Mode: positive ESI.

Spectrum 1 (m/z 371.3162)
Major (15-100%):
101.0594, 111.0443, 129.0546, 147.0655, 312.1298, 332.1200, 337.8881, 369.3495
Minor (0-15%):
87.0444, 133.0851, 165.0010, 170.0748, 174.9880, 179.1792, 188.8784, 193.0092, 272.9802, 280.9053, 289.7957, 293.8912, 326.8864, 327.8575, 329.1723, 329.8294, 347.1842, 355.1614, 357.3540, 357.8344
Composition C22H43O4+; not identified further. RT = 0.9 min

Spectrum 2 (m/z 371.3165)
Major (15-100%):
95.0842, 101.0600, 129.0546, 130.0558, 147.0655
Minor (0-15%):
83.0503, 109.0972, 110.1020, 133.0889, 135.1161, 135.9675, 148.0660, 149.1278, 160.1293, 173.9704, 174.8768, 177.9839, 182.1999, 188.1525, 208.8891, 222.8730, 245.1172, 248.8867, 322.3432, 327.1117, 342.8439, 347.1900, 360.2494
Peaks explained: 147.0655 C6H11O4+, 129.0546 C6H9O3+, 101.0600 C5H9O2+. Composition C22H43O4+; not identified further. RT = 1.2 min

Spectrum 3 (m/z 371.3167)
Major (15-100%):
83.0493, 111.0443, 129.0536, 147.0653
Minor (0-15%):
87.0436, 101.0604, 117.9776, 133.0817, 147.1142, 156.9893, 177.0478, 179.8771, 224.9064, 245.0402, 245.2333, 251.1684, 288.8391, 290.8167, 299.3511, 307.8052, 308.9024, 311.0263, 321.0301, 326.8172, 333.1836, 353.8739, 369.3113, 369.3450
Fragments: 147.0653 C6H11O4+, 129.0536 C6H9O3+. Composition C22H43O4+; not identified further. RT = 1.5 min

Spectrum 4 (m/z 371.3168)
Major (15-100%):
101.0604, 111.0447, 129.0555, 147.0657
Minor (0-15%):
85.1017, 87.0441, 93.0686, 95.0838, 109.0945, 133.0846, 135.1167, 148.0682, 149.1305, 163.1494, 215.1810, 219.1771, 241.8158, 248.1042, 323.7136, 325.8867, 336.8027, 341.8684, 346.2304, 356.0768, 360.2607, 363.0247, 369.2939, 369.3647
Main product ions: 147.0657 C6H11O4+, 129.0555 C6H9O3+, 111.0447 C6H7O2+, 101.0604 C5H9O2+. Composition C22H43O4+; not identified further. RT = 1.5 min

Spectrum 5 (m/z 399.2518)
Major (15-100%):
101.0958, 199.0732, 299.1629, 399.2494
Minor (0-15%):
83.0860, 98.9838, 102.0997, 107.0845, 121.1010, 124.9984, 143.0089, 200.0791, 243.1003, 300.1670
C18H39O7P, seen as [M+H]+. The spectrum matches Tri(butoxyethyl)phosphate, CCCCOCCOP(=O)(OCCOCCCC)OCCOCCCC (MSI level 2). Belongs to Organic acids and derivatives / Organic phosphoric acids and derivatives. RT = 4.3 min

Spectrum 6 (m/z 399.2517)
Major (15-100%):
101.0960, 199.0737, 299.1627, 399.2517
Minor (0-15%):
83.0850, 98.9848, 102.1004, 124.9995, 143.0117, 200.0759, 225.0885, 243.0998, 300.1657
Fragments: 299.1627 C12H28O6P+, 199.0737 C6H16O5P+, 101.0960 C6H13O+. Tri(butoxyethyl)phosphate, C18H39O7P, [M+H]+, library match (level 2). SMILES CCCCOCCOP(=O)(OCCOCCCC)OCCOCCCC. RT = 4.3 min

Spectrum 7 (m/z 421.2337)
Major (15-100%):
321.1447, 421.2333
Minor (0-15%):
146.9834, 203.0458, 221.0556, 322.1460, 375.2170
Fragment formulas: 321.1447 C12H27NaO6P+, 221.0556 C6H15NaO5P+, 146.9834 C4H4O4P+. Likely formula C18H39O7P ([M+Na]+, ion C18H39NaO7P+). Likely class: Organic phosphoric acids and derivatives. RT = 4.3 min.
Ranked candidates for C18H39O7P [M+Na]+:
- Tri(butoxyethyl)phosphate, CCCCOCCOP(=O)(OCCOCCCC)OCCOCCCC, p=0.17
- none of these, p=0.83

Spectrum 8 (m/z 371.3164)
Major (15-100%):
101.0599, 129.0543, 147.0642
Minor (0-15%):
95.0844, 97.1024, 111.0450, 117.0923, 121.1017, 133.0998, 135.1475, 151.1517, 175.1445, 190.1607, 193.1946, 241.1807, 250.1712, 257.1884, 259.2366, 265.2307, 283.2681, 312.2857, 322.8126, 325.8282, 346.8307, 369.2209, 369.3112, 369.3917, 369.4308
Composition C22H43O4+; not identified further. RT = 7.2 min

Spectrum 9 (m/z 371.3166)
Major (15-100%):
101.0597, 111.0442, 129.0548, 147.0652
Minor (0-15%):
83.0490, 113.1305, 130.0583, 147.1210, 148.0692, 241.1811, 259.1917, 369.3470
Level 3: C22H42O4 | [M+H]+ | Di(2-ethylhexyl) adipate or isomer | CCCCC(CC)COC(=O)CCCCC(=O)OCC(CC)CCCC. (Lipids and lipid-like molecules > Fatty Acyls). RT = 7.3 min

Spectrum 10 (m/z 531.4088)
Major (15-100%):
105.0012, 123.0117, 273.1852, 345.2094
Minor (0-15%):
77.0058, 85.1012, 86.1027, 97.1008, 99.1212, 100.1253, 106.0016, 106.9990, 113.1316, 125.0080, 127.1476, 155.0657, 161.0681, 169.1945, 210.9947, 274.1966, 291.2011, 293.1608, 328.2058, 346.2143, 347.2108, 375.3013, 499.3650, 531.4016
Level 3: C30H58O5S | [M+H]+ | CCCCCCCCCCCCOC(=O)CCSCCC(=O)OCCCCCCC(O)CCCCC or isomer Chain isomers are possible. Compound class: Organic acids and derivatives / Carboxylic acids and derivatives. RT = 8.2 min

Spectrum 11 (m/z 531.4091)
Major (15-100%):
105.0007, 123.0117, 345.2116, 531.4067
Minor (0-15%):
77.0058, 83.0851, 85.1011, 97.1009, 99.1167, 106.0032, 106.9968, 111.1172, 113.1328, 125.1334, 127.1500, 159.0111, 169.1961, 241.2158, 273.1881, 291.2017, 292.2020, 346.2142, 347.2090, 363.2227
[M+H]+ of C30H58O5S; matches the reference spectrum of CCCCCCCCCCCCOC(=O)CCSCCC(=O)OCCCCCCC(O)CCCCC. Branching and double-bond position are not determined by this spectrum. RT = 8.2 min

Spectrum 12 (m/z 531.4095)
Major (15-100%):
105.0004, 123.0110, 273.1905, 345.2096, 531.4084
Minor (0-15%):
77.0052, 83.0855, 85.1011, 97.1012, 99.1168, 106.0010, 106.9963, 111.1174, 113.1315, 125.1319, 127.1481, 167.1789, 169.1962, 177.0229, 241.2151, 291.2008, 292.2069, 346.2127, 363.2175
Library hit: CCCCCCCCCCCCOC(=O)CCSCCC(=O)OCCCCCCC(O)CCCCC; C30H58O5S; [M+H]+. Chain, branch and double-bond positions are not determined. RT = 8.2 min

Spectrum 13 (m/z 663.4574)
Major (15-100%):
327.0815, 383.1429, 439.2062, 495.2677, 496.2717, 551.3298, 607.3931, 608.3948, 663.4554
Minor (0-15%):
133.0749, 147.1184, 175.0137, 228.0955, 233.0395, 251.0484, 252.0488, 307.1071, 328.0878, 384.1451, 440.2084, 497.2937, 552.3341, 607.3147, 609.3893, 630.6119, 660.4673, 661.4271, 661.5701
Level 2: Tris(2,4-di-tert-butylphenyl)phosphate | C42H63O4P | [M+H]+ | CC(C)(C)c1ccc(OP(=O)(Oc2ccc(C(C)(C)C)cc2C(C)(C)C)Oc2ccc(C(C)(C)C)cc2C(C)(C)C)c(C(C)(C)C)c1. Belongs to Organic acids and derivatives > Organic phosphoric acids and derivatives. RT = 9.4 min

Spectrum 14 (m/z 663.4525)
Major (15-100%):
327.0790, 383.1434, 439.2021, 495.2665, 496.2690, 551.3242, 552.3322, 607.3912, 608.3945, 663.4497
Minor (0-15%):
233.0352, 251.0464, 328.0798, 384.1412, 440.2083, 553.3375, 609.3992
Assigned ions: 607.3912 C38H56O4P+, 495.2665 C30H40O4P+, 439.2021 C26H32O4P+. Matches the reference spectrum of Tris(2,4-di-tert-butylphenyl)phosphate. Formula C42H63O4P, ion [M+H]+, structure CC(C)(C)c1ccc(OP(=O)(Oc2ccc(C(C)(C)C)cc2C(C)(C)C)Oc2ccc(C(C)(C)C)cc2C(C)(C)C)c(C(C)(C)C)c1. RT = 9.4 min

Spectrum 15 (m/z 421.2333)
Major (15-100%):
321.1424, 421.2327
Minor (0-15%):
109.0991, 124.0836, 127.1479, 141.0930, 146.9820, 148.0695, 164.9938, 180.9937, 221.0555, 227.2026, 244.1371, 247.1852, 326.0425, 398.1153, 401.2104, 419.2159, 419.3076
[M+Na]+ of C18H39O7P: Tri(butoxyethyl)phosphate, CCCCOCCOP(=O)(OCCOCCCC)OCCOCCCC, or an isomer much like it. Likely class: Organic phosphoric acids and derivatives. RT = 11.7 min.
Ranked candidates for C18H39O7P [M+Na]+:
- Tri(butoxyethyl)phosphate, CCCCOCCOP(=O)(OCCOCCCC)OCCOCCCC, p=0.51
- none of these, p=0.49

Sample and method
Instrument: maXis
Run type: blank
Method: RP C18 LC-MS/MS positive, maXis qTOF
Project: AMG 500 antibiotics 09222016
